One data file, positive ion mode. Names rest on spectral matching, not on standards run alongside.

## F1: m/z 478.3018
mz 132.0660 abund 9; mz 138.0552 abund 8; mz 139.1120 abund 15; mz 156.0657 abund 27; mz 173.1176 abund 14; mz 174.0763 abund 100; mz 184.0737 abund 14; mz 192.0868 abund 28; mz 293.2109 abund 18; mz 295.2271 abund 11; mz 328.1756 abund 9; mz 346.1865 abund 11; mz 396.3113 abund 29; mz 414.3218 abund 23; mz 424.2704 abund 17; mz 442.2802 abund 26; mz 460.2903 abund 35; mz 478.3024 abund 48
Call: Best formula C23H43NO9 as [M+H]+; not identified further. Retention time: 326 s.
Peak assignments: 132.0660 C5H10NO3+; 138.0552 C7H8NO2+; 139.1120 C9H15O+; 156.0657 C7H10NO3+; 173.1176 C9H17O3+; 174.0763 C7H12NO4+; 184.0737 C9H12O4+•; 192.0868 C7H14NO5+; 295.2271 C18H31O3+; 346.1865 C16H28NO7+; 424.2704 C23H38NO6+; 442.2802 C23H40NO7+; 460.2903 C23H42NO8+; 478.3024 C23H44NO9+ (precursor)

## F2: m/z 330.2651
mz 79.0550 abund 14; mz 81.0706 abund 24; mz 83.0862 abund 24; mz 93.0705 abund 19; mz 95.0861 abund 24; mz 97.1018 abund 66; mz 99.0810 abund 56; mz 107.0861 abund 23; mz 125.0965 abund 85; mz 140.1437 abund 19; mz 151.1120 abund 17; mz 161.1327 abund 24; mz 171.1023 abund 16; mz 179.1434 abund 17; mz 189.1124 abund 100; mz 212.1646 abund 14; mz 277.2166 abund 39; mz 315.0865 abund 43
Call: The ion is C18H36NO4+. Retention time: 326 s.
Peak assignments: 79.0550 C6H7+; 81.0706 C6H9+; 83.0862 C6H11+; 93.0705 C7H9+; 95.0861 C7H11+; 97.1018 C7H13+; 99.0810 C6H11O+; 107.0861 C8H11+; 125.0965 C8H13O+; 140.1437 C9H18N+; 151.1120 C10H15O+; 161.1327 C12H17+; 171.1023 C9H15O3+; 179.1434 C12H19O+; 189.1124 C9H17O4+; 212.1646 C12H22NO2+; 277.2166 C18H29O2+

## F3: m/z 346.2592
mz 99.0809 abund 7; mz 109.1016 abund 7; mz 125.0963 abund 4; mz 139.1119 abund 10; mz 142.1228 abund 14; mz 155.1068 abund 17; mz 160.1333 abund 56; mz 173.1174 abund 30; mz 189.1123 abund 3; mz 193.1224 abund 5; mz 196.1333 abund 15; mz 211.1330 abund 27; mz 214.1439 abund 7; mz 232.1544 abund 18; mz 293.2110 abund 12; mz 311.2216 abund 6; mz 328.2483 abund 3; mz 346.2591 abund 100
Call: The ion is C18H36NO5+. Retention time: 327 s.
Peak assignments: 99.0809 C6H11O+; 109.1016 C8H13+; 125.0963 C8H13O+; 139.1119 C9H15O+; 142.1228 C8H16NO+; 155.1068 C9H15O2+; 160.1333 C8H18NO2+; 173.1174 C9H17O3+; 189.1123 C9H17O4+; 214.1439 C11H20NO3+; 232.1544 C11H22NO4+; 293.2110 C18H29O3+; 311.2216 C18H31O4+; 328.2483 C18H34NO4+; 346.2591 C18H36NO5+ (precursor)

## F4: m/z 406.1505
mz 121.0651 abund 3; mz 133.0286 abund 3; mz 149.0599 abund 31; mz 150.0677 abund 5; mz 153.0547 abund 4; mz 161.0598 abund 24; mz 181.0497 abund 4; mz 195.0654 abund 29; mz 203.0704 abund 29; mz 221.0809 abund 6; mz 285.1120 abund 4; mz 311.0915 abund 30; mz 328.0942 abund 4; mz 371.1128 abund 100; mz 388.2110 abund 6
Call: Ion C20H24NO8+, likely [M+NH4]+ of C20H20O8; structure open. Retention time: 327 s.
Peak assignments: 149.0599 C9H9O2+; 161.0598 C10H9O2+; 195.0654 C10H11O4+; 203.0704 C12H11O3+; 221.0809 C12H13O4+; 285.1120 C17H17O4+; 311.0915 C18H15O5+; 371.1128 C20H19O7+

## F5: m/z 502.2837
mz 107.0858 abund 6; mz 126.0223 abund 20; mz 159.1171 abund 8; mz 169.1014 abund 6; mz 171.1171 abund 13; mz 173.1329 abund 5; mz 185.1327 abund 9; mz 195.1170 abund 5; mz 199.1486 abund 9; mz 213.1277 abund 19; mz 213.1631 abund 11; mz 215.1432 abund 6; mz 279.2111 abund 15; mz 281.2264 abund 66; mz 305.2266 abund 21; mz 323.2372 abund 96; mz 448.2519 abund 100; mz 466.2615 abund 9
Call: [M+H]+ of C25H43NO7S; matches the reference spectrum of CC(CC(=O)NCCS(=O)(=O)O)C1CCC2C3C(O)CC4CC(O)CCC4(C)C3CC(O)C12C. Retention time: 328 s.
Peak assignments: 126.0223 C2H8NO3S+; 159.1171 C12H15+; 169.1014 C13H13+; 171.1171 C13H15+; 173.1329 C13H17+; 185.1327 C14H17+; 195.1170 C15H15+; 199.1486 C15H19+; 213.1277 C15H17O+; 215.1432 C15H19O+; 305.2266 C23H29+; 323.2372 C23H31O+; 448.2519 C25H38NO4S+; 466.2615 C25H40NO5S+

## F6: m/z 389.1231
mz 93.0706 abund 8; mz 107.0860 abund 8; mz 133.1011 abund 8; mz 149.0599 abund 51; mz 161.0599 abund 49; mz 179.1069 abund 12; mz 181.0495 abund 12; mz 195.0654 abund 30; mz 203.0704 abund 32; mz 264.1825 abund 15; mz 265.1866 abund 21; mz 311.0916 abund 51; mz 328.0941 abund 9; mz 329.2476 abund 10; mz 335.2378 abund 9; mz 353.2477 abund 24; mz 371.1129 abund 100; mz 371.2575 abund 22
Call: Ion C20H21O8+, likely [M+H]+ of C20H20O8; structure open. Retention time: 329 s.
Peak assignments: 93.0706 C7H9+; 107.0860 C8H11+; 133.1011 C10H13+; 149.0599 C9H9O2+; 161.0599 C10H9O2+; 179.1069 C11H15O2+; 181.0495 C9H9O4+; 195.0654 C10H11O4+; 203.0704 C12H11O3+; 311.0916 C18H15O5+; 371.1129 C20H19O7+

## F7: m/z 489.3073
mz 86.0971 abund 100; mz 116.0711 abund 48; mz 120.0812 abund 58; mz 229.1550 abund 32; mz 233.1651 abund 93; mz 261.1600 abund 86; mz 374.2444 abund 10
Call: Ion C26H41N4O5+, likely [M+H]+ of C26H40N4O5; structure open. Class: Polypeptides. Retention time: 333 s.
Peak assignments: 86.0971 C5H12N+; 116.0711 C5H10NO2+; 120.0812 C8H10N+; 229.1550 C11H21N2O3+; 233.1651 C14H21N2O+; 261.1600 C15H21N2O2+; 374.2444 C21H32N3O3+
Possible structures for C26H40N4O5 [M+H]+ (probability): CCC(C)C(N)C(=O)NC(Cc1ccccc1)C(=O)NC(C(=O)N1CCCC1C(=O)O)C(C)CC (in silico), p=0.09; CCC(C)C(N)C(=O)NC(Cc1ccccc1)C(=O)NC(CC(C)C)C(=O)N1CCCC1C(=O)O (in silico), p=0.03; CCC(C)C(NC(=O)C(Cc1ccccc1)NC(=O)C(N)CC(C)C)C(=O)N1CCCC1C(=O)O (in silico), p=0.03; something else, p=0.85

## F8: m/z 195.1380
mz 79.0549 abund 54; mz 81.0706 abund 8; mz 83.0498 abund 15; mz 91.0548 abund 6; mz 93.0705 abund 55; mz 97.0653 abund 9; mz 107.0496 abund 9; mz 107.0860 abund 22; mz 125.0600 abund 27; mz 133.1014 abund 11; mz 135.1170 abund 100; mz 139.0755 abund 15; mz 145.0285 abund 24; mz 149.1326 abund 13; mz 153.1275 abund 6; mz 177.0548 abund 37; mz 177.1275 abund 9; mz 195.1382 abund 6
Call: The ion is C12H19O2+. Retention time: 334 s.
Peak assignments: 79.0549 C6H7+; 81.0706 C6H9+; 83.0498 C5H7O+; 91.0548 C7H7+; 93.0705 C7H9+; 97.0653 C6H9O+; 107.0496 C7H7O+; 107.0860 C8H11+; 125.0600 C7H9O2+; 133.1014 C10H13+; 135.1170 C10H15+; 139.0755 C8H11O2+; 149.1326 C11H17+; 153.1275 C10H17O+; 177.1275 C12H17O+; 195.1382 C12H19O2+ (precursor)

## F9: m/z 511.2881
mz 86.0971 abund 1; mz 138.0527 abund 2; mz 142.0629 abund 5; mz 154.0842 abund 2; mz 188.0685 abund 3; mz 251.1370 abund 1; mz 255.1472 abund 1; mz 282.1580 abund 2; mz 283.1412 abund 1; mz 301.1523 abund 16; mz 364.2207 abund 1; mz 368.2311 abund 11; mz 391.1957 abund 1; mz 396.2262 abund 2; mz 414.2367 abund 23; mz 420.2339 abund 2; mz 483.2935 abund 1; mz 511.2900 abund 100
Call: Ion C26H40N4NaO5+, likely [M+Na]+ of C26H40N4O5; structure open. Retention time: 335 s.
Peak assignments: 86.0971 C5H12N+; 138.0527 C5H9NNaO2+; 142.0629 C8H9NNa+; 154.0842 C6H13NNaO2+; 188.0685 C9H11NNaO2+; 251.1370 C11H20N2NaO3+; 255.1472 C14H20N2NaO+; 282.1580 C15H21N3NaO+; 368.2311 C20H31N3NaO2+; 391.1957 C17H28N4NaO5+; 396.2262 C21H31N3NaO3+; 414.2367 C21H33N3NaO4+; 483.2935 C25H40N4NaO4+; 511.2900 C26H40N4NaO5+ (precursor)

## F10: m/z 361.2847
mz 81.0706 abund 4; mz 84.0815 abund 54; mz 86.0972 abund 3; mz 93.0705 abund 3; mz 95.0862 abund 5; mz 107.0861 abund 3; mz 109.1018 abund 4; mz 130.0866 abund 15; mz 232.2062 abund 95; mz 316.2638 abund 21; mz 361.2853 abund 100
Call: The ion is C22H37N2O2+. Retention time: 336 s.
Peak assignments: 81.0706 C6H9+; 84.0815 C5H10N+; 95.0862 C7H11+; 130.0866 C6H12NO2+; 232.2062 C16H26N+; 316.2638 C21H34NO+; 361.2853 C22H37N2O2+ (precursor)

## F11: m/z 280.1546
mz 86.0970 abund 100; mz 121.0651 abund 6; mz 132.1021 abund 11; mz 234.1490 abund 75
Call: The ion is C15H22NO4+. Class: Carboxylic acids and derivatives. Retention time: 337 s.
Peak assignments: 86.0970 C5H12N+; 121.0651 C8H9O+; 132.1021 C6H14NO2+; 234.1490 C14H20NO2+

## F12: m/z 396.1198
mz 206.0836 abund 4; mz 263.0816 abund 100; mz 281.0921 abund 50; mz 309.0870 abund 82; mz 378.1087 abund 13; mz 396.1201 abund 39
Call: Ion C20H18N3O6+, likely [M+H]+ of C20H17N3O6; structure open. Retention time: 338 s.
Peak assignments: 263.0816 C16H11N2O2+; 281.0921 C16H13N2O3+; 309.0870 C17H13N2O4+; 378.1087 C20H16N3O5+; 396.1201 C20H18N3O6+ (precursor)
Possible structures for C20H17N3O6 [M+H]+ (probability): O=C(NC(CO)C(=O)O)c1cc2c([nH]c3ccccc32)c(-c2ccc(CO)o2)n1 (in silico), p=0.20; something else, p=0.80

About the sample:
Species: Mus musculus
Instrument: Q Exactive
Study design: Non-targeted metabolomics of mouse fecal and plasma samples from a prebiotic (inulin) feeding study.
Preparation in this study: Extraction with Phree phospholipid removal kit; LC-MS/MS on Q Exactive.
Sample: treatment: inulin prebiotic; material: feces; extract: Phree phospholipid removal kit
Dataset: Plasma and Fecal Samples
Tags: metabolomics, plasma
